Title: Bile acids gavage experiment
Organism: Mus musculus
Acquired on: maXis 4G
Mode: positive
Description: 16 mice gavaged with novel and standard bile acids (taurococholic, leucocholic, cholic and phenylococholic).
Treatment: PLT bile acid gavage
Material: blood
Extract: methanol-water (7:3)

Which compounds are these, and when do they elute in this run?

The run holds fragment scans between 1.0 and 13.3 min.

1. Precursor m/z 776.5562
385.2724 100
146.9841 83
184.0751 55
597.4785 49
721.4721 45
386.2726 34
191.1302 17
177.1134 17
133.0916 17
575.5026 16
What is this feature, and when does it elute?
Composition C45H79NO7P+; not identified further. Class: Glycerophospholipids. RT 9.2 min.
Fragment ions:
  575.5026: C37H67O4+
  191.1302: C12H17NO+•
  146.9841: C4H4O4P+

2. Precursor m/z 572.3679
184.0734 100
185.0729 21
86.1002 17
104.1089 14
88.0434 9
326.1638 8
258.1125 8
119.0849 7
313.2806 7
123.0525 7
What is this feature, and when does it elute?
[M+H]+ of LPC 22:4, C30H54NO7P. RT 6.8 min.
Fragment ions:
  119.0849: C9H11+

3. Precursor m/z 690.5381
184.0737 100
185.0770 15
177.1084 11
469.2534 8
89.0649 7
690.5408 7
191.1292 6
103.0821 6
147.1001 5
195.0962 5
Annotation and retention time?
Level 3: PC O-30:1 | C38H76NO7P | [M+H]+. Sum composition; the individual chains are not resolved. RT 8.9 min.
Fragment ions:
  690.5408: C38H77NO7P+ (precursor)
  191.1292: C9H19O4+

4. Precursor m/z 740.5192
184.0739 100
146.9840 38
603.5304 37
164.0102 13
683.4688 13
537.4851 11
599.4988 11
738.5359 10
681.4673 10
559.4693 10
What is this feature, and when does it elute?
Composition C41H75NO8P+; not identified further. Class: Glycerophospholipids. RT 13.2 min.
Fragment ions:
  683.4688: C38H68O8P+ (C3H7N lost)
  559.4693: C36H63O4+
  537.4851: C34H65O4+
  164.0102: C4H7NO4P+
  146.9840: C4H4O4P+

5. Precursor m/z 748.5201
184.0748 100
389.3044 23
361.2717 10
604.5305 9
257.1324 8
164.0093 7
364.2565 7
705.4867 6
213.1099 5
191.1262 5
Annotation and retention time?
Ion formula probably C43H75NO7P+. Class: Glycerophospholipids. RT 9.8 min.
Fragment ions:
  705.4867: C41H70O7P+ (C2H5N lost)
  604.5305: C38H70NO4+
  389.3044: C25H41O3+
  361.2717: C23H37O3+
